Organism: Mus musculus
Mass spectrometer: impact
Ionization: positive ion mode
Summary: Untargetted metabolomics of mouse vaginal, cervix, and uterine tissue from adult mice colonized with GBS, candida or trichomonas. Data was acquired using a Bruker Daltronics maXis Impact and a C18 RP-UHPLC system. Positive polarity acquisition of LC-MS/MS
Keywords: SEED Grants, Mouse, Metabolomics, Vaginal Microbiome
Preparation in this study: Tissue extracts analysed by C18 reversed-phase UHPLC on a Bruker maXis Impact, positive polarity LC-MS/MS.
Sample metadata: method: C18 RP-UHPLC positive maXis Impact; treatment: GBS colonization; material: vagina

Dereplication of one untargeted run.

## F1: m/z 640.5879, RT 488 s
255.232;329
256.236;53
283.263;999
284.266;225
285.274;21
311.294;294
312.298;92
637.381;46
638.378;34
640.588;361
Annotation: Best ion formula, uncertain: C39H78NO5+.
Fragment ions: 640.588: precursor | 311.294: C20H39O2+ | 283.263: C18H35O2+ | 255.232: C16H31O2+

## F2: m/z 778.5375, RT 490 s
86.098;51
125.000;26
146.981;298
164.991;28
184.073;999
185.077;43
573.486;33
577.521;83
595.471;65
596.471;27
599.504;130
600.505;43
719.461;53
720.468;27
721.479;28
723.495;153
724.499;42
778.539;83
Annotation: [M+H]+ of PC 36:6, C44H76NO8P. Estimated probability 0.97.
Fragment ions: 778.539: precursor | 723.495: C41H72O8P+ | 599.504: C39H67O4+ | 577.521: C37H69O4+

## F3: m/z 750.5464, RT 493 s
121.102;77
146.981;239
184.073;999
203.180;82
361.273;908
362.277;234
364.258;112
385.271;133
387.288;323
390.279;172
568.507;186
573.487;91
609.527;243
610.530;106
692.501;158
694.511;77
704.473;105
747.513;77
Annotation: Ion formula C43H77NO7P+; adduct and structure open. Class: Glycerophospholipids. Estimated probability 0.99.
Fragment ions: 692.501: C40H71NO6P+ | 609.527: C41H69O3+ | 573.487: C37H65O4+ | 568.507: C38H66NO2+ | 387.288: C25H39O3+ | 385.271: C18H42O6P+ | 361.273: C23H37O3+ | 203.180: C15H23+ | 121.102: C9H13+

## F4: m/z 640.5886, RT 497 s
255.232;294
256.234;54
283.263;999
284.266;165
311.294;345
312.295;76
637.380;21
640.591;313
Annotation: Best ion formula, uncertain: C39H78NO5+.
Fragment ions: 640.591: precursor | 311.294: C20H39O2+ | 283.263: C18H35O2+ | 255.232: C16H31O2+

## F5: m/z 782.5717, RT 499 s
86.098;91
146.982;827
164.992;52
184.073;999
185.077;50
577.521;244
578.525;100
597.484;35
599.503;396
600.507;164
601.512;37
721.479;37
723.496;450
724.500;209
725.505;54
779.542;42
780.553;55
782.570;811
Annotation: Ion formula C42H82NNaO8P+; adduct and structure open. Estimated probability 1.00.
Fragment ions: 782.570: precursor | 723.496: C39H73NaO8P+ | 577.521: C37H69O4+ | 164.992: C2H7NaO5P+ | 146.982: C2H5NaO4P+

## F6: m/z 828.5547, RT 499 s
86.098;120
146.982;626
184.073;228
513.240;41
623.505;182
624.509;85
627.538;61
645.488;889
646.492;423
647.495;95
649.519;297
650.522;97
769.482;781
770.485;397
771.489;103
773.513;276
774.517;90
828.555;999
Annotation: Ion formula C46H80NNaO8P+; adduct and structure open. Estimated probability 0.98.
Fragment ions: 828.555: precursor | 770.485: C43H72NaO8P+• | 769.482: C43H71NaO8P+ | 623.505: C41H67O4+ | 513.240: C27H39NaO6P+ | 146.982: C2H5NaO4P+

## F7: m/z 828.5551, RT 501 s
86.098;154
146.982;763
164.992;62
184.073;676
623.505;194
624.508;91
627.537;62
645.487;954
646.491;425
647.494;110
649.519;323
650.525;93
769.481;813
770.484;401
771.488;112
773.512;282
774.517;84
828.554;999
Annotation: Ion formula C46H80NNaO8P+; adduct and structure open. Class: Glycerophospholipids. Estimated probability 0.98.
Fragment ions: 828.554: precursor | 769.481: C43H71NaO8P+ | 627.537: C41H71O4+ | 164.992: C2H7NaO5P+ | 146.982: C2H5NaO4P+

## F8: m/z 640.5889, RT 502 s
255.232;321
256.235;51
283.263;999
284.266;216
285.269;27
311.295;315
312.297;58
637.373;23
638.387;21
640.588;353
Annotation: Best ion formula, uncertain: C39H78NO5+.
Fragment ions: 640.588: precursor | 311.295: C20H39O2+ | 283.263: C18H35O2+ | 255.232: C16H31O2+

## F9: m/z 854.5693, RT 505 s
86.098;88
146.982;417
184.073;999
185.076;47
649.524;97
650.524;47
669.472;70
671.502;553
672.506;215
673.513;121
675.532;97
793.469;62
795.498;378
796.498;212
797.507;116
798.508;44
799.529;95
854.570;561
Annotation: Ion formula C48H82NNaO8P+; adduct and structure open. Class: Glycerophospholipids. Estimated probability 0.97.
Fragment ions: 854.570: precursor | 797.507: C45H75NaO8P+ | 796.498: C45H74NaO8P+• | 795.498: C45H73NaO8P+ | 146.982: C2H5NaO4P+

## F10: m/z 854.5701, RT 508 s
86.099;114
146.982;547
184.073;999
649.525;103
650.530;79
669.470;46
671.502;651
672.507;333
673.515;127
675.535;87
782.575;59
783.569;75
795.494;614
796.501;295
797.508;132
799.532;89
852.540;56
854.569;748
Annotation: Ion formula C48H82NNaO8P+; adduct and structure open. Estimated probability 0.97.
Fragment ions: 854.569: precursor | 799.532: C47H76O8P+ | 797.508: C45H75NaO8P+ | 795.494: C45H73NaO8P+ | 146.982: C2H5NaO4P+

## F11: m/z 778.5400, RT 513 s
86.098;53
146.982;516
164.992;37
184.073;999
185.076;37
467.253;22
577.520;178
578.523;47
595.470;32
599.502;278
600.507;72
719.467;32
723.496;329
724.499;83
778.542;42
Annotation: [M+H]+ of PC 36:6, C44H76NO8P. Estimated probability 0.95.
Fragment ions: 778.542: precursor | 723.496: C41H72O8P+ | 599.502: C39H67O4+ | 577.520: C37H69O4+

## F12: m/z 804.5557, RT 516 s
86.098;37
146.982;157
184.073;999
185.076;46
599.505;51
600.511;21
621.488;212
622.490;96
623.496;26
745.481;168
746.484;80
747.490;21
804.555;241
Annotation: [M+H]+ of PC 38:7, C46H78NO8P. Estimated probability 0.94.
Fragment ions: 804.555: precursor | 745.481: C43H70O8P+ | 599.505: C39H67O4+

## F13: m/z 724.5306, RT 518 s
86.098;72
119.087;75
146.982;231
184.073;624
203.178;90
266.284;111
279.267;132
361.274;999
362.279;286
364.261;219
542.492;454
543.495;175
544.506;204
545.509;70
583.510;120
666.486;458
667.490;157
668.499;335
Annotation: Ion formula C41H75NO7P+; adduct and structure open. Estimated probability 0.99.
Fragment ions: 668.499: C38H71NO6P+ | 666.486: C38H69NO6P+ | 583.510: C39H67O3+ | 542.492: C36H64NO2+ | 364.261: C18H39NO4P+ | 361.274: C23H37O3+ | 279.267: C19H35O+ | 266.284: C18H36N+

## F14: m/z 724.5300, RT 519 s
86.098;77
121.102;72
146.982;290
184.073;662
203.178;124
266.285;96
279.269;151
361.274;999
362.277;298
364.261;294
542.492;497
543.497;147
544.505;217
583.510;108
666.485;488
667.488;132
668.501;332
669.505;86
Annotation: Ion formula C41H75NO7P+; adduct and structure open. Estimated probability 0.99.
Fragment ions: 668.501: C38H71NO6P+ | 666.485: C38H69NO6P+ | 583.510: C39H67O3+ | 364.261: C18H39NO4P+ | 361.274: C23H37O3+ | 279.269: C19H35O+ | 266.285: C18H36N+

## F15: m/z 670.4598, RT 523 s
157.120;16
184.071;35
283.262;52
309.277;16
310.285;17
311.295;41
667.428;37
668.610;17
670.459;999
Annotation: No annotation.

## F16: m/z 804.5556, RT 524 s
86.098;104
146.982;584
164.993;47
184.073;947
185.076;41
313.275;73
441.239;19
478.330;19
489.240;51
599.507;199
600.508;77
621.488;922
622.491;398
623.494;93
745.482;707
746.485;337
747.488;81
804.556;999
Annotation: Ion formula C44H80NNaO8P+; adduct and structure open. Class: Glycerophospholipids. Estimated probability 0.98.
Fragment ions: 804.556: precursor | 745.482: C41H71NaO8P+ | 489.240: C25H39NaO6P+ | 313.275: C19H37O3+ | 164.993: C2H7NaO5P+ | 146.982: C2H5NaO4P+

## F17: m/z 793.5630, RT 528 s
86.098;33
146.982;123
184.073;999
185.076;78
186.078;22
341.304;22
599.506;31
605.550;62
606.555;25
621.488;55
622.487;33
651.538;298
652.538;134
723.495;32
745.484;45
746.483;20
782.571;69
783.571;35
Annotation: Unassigned.

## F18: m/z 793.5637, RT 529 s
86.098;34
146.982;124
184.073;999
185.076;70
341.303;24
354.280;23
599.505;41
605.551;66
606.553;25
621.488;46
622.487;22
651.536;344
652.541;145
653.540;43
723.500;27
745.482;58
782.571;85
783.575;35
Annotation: Unassigned.

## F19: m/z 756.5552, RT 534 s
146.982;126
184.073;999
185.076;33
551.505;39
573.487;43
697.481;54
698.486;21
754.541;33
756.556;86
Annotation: C42H79NO8P+; most likely C42H78NO8P as [M+H]+. No structure assigned. Estimated probability 0.95.
Fragment ions: 756.556: precursor | 697.481: C39H70O8P+ | 573.487: C37H65O4+

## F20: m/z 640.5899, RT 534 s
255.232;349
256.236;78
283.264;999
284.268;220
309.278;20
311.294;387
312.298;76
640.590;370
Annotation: Best ion formula, uncertain: C39H78NO5+.
Fragment ions: 640.590: precursor | 311.294: C20H39O2+ | 283.264: C18H35O2+ | 255.232: C16H31O2+

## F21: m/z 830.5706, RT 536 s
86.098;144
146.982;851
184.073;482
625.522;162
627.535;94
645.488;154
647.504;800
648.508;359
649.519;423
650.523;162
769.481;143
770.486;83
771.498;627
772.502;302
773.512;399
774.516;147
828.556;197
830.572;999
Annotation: [M+Na]+ of PC 38:5, C46H82NO8P. Estimated probability 0.94.
Fragment ions: 830.572: precursor | 773.512: C43H75NaO8P+ | 771.498: C43H73NaO8P+ | 146.982: C2H5NaO4P+

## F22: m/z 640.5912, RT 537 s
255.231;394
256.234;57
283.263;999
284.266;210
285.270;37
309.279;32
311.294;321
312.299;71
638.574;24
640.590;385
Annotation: Best ion formula, uncertain: C39H78NO5+.
Fragment ions: 640.590: precursor | 311.294: C20H39O2+ | 283.263: C18H35O2+ | 255.231: C16H31O2+

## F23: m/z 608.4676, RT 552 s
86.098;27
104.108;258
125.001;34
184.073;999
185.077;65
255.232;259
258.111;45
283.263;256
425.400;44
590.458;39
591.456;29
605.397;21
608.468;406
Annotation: [M+H]+ of LPC 24:0, C32H66NO7P (rule-based lipid annotation).
Fragment ions: 608.468: precursor | 425.400: C27H53O3+ | 283.263: C18H35O2+ | 258.111: C8H21NO6P+ | 255.232: C16H31O2+

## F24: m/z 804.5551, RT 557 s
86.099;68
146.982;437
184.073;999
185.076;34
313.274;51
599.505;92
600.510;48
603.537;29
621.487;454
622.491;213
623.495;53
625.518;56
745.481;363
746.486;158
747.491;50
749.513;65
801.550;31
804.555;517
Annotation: Ion formula C44H80NNaO8P+; adduct and structure open. Estimated probability 0.98.
Fragment ions: 745.481: C41H71NaO8P+ | 599.505: C39H67O4+ | 313.274: C19H37O3+ | 146.982: C2H5NaO4P+

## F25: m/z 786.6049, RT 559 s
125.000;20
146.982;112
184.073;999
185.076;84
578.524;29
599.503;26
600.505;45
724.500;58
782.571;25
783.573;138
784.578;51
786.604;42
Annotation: Ion formula C44H85NO8P+; adduct and structure open. Estimated probability 0.99.

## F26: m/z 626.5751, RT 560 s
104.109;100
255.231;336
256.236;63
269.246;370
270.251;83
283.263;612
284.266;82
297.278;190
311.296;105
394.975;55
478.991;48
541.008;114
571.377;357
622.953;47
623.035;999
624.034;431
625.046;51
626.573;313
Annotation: Not annotated.

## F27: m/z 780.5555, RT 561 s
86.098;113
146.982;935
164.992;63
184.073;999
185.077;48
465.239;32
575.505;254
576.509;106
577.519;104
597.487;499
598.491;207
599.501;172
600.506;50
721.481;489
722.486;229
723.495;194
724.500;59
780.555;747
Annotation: Ion formula C42H80NNaO8P+; adduct and structure open. Estimated probability 0.98.
Fragment ions: 780.555: precursor | 723.495: C39H73NaO8P+ | 721.481: C39H71NaO8P+ | 575.505: C37H67O4+ | 164.992: C2H7NaO5P+ | 146.982: C2H5NaO4P+

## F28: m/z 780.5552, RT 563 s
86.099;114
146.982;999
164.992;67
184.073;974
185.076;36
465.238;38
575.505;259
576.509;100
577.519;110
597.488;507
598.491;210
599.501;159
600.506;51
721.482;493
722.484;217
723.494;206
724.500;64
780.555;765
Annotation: Ion formula C42H80NNaO8P+; adduct and structure open. Estimated probability 0.98.
Fragment ions: 780.555: precursor | 723.494: C39H73NaO8P+ | 721.482: C39H71NaO8P+ | 575.505: C37H67O4+ | 164.992: C2H7NaO5P+ | 146.982: C2H5NaO4P+

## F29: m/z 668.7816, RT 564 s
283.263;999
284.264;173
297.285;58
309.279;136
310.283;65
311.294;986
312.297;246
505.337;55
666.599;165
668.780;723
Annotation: Unassigned.
